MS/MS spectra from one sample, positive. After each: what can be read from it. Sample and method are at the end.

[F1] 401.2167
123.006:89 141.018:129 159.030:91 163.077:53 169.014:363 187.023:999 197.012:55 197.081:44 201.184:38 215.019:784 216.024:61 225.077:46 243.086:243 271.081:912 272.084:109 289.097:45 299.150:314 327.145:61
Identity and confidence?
Likely formula C20H32O8 ([M+H]+, ion C20H33O8+). It comes off at 376 s.
Peak assignments: m/z 141.018 C6H5O4+; m/z 159.030 C6H7O5+; m/z 163.077 C10H11O2+; m/z 169.014 C7H5O5+; m/z 187.023 C7H7O6+; m/z 197.081 C10H13O4+; m/z 215.019 C8H7O7+; m/z 225.077 C11H13O5+; m/z 243.086 C11H15O6+; m/z 271.081 C12H15O7+; m/z 299.150 C15H23O6+; m/z 327.145 C16H23O7+ loss of C4H10O

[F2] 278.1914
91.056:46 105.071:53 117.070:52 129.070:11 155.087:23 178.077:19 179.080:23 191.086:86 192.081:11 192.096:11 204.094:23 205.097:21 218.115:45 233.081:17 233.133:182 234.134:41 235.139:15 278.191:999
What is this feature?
Ion formula C20H24N+; adduct and structure open. It comes off at 246 s.
Peak assignments: m/z 91.056 C7H7+; m/z 105.071 C8H9+; m/z 117.070 C9H9+; m/z 129.070 C10H9+; m/z 155.087 C12H11+; m/z 191.086 C15H11+ loss of C5H13N; m/z 192.081 C14H10N+ loss of C6H14; m/z 233.133 C18H17+ loss of C2H7N; m/z 278.191 precursor

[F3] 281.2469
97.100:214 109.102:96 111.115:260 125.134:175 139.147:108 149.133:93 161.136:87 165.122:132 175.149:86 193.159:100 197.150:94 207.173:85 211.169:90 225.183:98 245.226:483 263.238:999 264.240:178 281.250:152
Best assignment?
Ion formula C18H33O2+; adduct and structure open. Class: Fatty Acyls. It comes off at 437 s.
Peak assignments: m/z 97.100 C7H13+; m/z 109.102 C8H13+; m/z 111.115 C8H15+; m/z 125.134 C9H17+; m/z 139.147 C10H19+; m/z 149.133 C11H17+; m/z 193.159 C13H21O+ loss of C5H12O; m/z 207.173 C14H23O+ loss of C4H10O; m/z 211.169 C13H23O2+ loss of C5H10; m/z 225.183 C14H25O2+ loss of C4H8; m/z 245.226 C18H29+ loss of 2 H2O; m/z 263.238 C18H31O+ loss of H2O; m/z 281.250 precursor

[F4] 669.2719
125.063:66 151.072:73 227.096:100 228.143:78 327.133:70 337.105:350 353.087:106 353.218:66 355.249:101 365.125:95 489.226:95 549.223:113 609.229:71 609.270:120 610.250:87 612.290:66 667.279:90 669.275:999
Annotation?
C36H40F3N2O7+ fits the precursor and fragments; [M+H]+ of C36H39F3N2O7. Structure not assigned. It comes off at 289 s.
Peak assignments: m/z 609.270 C35H39F2O7+ loss of CHFN2; m/z 669.275 precursor

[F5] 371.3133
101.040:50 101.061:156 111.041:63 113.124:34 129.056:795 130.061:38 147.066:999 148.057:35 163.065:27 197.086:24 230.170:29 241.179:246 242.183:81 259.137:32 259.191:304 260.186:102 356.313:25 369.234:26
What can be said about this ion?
[M+H]+ of C22H42O4. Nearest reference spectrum Di(2-ethylhexyl) adipate, CCCCC(CC)COC(=O)CCCCC(=O)OCC(CC)CCCC; the fit is partial, so an isomer is as likely. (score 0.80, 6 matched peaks). It comes off at 502 s.
Peak assignments: m/z 101.061 C5H9O2+; m/z 129.056 C6H9O3+; m/z 147.066 C6H11O4+; m/z 241.179 C14H25O3+; m/z 259.191 C14H27O4+

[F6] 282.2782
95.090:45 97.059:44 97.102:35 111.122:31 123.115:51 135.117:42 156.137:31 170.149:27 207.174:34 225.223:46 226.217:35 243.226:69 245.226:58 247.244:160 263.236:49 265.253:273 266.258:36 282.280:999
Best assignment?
Ion formula C18H36NO+; adduct and structure open. It comes off at 436 s.
Peak assignments: m/z 97.102 C7H13+; m/z 135.117 C10H15+; m/z 156.137 C9H18NO+; m/z 225.223 C15H29O+ loss of C3H7N; m/z 226.217 C14H28NO+ loss of C4H8; m/z 247.244 C18H31+ loss of H2O + NH3; m/z 265.253 C18H33O+ loss of NH3; m/z 282.280 precursor

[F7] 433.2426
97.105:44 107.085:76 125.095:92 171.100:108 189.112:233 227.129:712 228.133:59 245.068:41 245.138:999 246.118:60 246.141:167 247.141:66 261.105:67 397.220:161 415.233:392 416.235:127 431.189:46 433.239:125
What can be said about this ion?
Tentative composition C21H37O9+. It comes off at 257 s.
Peak assignments: m/z 107.085 C8H11+; m/z 125.095 C8H13O+; m/z 171.100 C9H15O3+; m/z 189.112 C9H17O4+; m/z 227.129 C12H19O4+; m/z 245.068 C10H13O7+; m/z 245.138 C12H21O5+; m/z 397.220 C21H33O7+ loss of 2 H2O; m/z 415.233 C21H35O8+ loss of H2O; m/z 433.239 precursor

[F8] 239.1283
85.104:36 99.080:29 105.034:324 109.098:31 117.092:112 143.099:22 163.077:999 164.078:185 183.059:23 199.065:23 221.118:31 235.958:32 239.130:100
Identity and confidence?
Likely formula C13H18O4 ([M+H]+, ion C13H19O4+). It comes off at 270 s.
Ranked candidates for C13H18O4 [M+H]+: 1-(2-hydroxypropoxy)propan-2-yl benzoate, CC(O)COCC(C)OC(=O)c1ccccc1 (0.30); 3-(3-hydroxypropoxy)propyl benzoate, O=C(OCCCOCCCO)c1ccccc1 (0.12); 2-(2-hydroxypropoxy)propyl benzoate, CC(O)COC(C)COC(=O)c1ccccc1 (0.06); 1-(1-hydroxypropan-2-yloxy)propan-2-yl benzoate, CC(CO)OCC(C)OC(=O)c1ccccc1 (0.06); 2-(1-hydroxypropan-2-yloxy)propyl benzoate, CC(CO)OC(C)COC(=O)c1ccccc1 (0.03); none of these (0.43)
Peak assignments: m/z 105.034 C7H5O+; m/z 117.092 C6H13O2+; m/z 163.077 C10H11O2+ loss of C3H8O2; m/z 239.130 precursor

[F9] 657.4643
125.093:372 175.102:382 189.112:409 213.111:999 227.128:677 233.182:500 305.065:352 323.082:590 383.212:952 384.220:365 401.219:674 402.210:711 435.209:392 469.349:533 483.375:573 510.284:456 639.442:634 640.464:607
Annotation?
Unassigned. It comes off at 484 s.

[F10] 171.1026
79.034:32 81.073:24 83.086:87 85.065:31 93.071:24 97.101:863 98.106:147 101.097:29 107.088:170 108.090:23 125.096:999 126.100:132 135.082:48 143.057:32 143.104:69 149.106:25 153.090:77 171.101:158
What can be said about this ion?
Ion formula C9H15O3+; adduct and structure open. It comes off at 186 s.
Peak assignments: m/z 83.086 C6H11+ loss of C3H4O3; m/z 97.101 C7H13+ loss of C2H2O3; m/z 125.096 C8H13O+ loss of CH2O2; m/z 135.082 C9H11O+ loss of 2 H2O; m/z 153.090 C9H13O2+ loss of H2O; m/z 171.101 precursor

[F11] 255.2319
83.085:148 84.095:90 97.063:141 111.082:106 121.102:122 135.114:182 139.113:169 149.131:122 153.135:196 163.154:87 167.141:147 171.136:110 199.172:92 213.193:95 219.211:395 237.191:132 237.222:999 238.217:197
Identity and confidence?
Ion formula C16H31O2+; adduct and structure open. It comes off at 429 s.
Peak assignments: m/z 83.085 C6H11+; m/z 111.082 C7H11O+; m/z 121.102 C9H13+; m/z 139.113 C9H15O+; m/z 171.136 C10H19O2+ loss of C6H12; m/z 219.211 C16H27+ loss of 2 H2O; m/z 237.222 C16H29O+ loss of H2O

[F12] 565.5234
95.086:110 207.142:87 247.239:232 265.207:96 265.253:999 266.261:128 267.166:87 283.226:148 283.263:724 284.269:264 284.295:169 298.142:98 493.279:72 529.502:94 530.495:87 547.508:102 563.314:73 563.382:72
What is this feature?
Ion formula C36H69O4+; adduct and structure open. It comes off at 465 s.
Peak assignments: m/z 95.086 C7H11+; m/z 265.253 C18H33O+; m/z 283.226 C17H31O3+; m/z 283.263 C18H35O2+; m/z 529.502 C36H65O2+ loss of 2 H2O; m/z 547.508 C36H67O3+ loss of H2O

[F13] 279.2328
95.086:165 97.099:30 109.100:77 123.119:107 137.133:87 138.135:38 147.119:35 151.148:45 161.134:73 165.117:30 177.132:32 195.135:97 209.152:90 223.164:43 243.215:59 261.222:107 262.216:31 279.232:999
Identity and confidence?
Ion formula C18H31O2+; adduct and structure open. It comes off at 354 s.
Peak assignments: m/z 95.086 C7H11+; m/z 109.100 C8H13+; m/z 137.133 C10H17+; m/z 151.148 C11H19+; m/z 161.134 C12H17+; m/z 209.152 C13H21O2+ loss of C5H10; m/z 261.222 C18H29O+ loss of H2O; m/z 279.232 precursor

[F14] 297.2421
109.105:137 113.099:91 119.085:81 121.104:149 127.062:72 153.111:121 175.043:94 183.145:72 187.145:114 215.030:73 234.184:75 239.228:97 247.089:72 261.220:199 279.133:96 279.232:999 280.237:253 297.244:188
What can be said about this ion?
Ion formula C18H33O3+; adduct and structure open. It comes off at 292 s.
Peak assignments: m/z 119.085 C9H11+; m/z 261.220 C18H29O+ loss of 2 H2O; m/z 279.232 C18H31O2+ loss of H2O; m/z 297.244 precursor

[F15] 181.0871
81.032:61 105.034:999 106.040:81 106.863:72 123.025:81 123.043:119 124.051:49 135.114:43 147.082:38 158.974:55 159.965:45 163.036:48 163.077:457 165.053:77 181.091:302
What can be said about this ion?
Likely formula C10H12O3 ([M+H]+, ion C10H13O3+). It comes off at 205 s.
Ranked candidates for C10H12O3 [M+H]+: 3-hydroxypropyl benzoate, O=C(OCCCO)c1ccccc1 (0.42); 2-hydroxypropyl benzoate, CC(O)COC(=O)c1ccccc1 (0.12); 2-phenyl-1,3-dioxan-2-ol, OC1(c2ccccc2)OCCCO1 (0.05); none of these (0.41)
Peak assignments: m/z 81.032 C5H5O+; m/z 105.034 C7H5O+ loss of C3H8O2; m/z 123.043 C7H7O2+ loss of C3H6O; m/z 163.077 C10H11O2+ loss of H2O; m/z 165.053 C9H9O3+ loss of CH4

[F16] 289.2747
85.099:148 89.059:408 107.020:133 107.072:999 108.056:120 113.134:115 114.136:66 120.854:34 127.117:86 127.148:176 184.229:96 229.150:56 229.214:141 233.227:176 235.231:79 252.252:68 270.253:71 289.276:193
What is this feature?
Likely formula C17H36O3 ([M+H]+, ion C17H37O3+). It comes off at 416 s.
Ranked candidates for C17H36O3 [M+H]+: 2-(2-tridecoxyethoxy)ethanol, CCCCCCCCCCCCCOCCOCCO (0.39); 2-[2-(11-methyldodecoxy)ethoxy]ethanol, CC(C)CCCCCCCCCCOCCOCCO (0.04); none of these (0.57)
Peak assignments: m/z 107.072 C4H11O3+; m/z 113.134 C8H17+; m/z 127.148 C9H19+; m/z 289.276 precursor

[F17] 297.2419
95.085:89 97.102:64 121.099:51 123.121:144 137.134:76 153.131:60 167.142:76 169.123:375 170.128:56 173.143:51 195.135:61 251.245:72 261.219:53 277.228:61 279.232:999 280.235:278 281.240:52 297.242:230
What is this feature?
Ion formula C18H33O3+; adduct and structure open. It comes off at 378 s.
Peak assignments: m/z 95.085 C7H11+; m/z 97.102 C7H13+; m/z 137.134 C10H17+; m/z 167.142 C11H19O+; m/z 169.123 C10H17O2+; m/z 261.219 C18H29O+ loss of 2 H2O; m/z 279.232 C18H31O2+ loss of H2O; m/z 297.242 precursor

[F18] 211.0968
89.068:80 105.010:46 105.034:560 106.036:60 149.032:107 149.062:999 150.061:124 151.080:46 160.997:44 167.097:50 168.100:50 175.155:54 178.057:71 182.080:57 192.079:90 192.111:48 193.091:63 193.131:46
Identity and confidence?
No confident match or formula. It comes off at 184 s.

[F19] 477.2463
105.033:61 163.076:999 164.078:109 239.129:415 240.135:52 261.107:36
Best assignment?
Ion formula C26H37O8+; adduct and structure open. It comes off at 242 s.
Ranked candidates for C13H18O4 [2M+H]+: 1-(2-hydroxypropoxy)propan-2-yl benzoate, CC(O)COCC(C)OC(=O)c1ccccc1 (0.30); 3-(3-hydroxypropoxy)propyl benzoate, O=C(OCCCOCCCO)c1ccccc1 (0.12); 1-(1-hydroxypropan-2-yloxy)propan-2-yl benzoate, CC(CO)OCC(C)OC(=O)c1ccccc1 (0.08); 2-(2-hydroxypropoxy)propyl benzoate, CC(O)COC(C)COC(=O)c1ccccc1 (0.07); none of these (0.43)
Peak assignments: m/z 105.033 C7H5O+; m/z 163.076 C10H11O2+; m/z 239.129 C13H19O4+

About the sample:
Sample origin: Homo sapiens
MS platform: maXis
This injection: extract: 80% methanol; method: reverse phase C18, positive ESI, maXis II; material: skin swab; clinical group: deceased; treatment: decomposition of donor body outdoors
Study: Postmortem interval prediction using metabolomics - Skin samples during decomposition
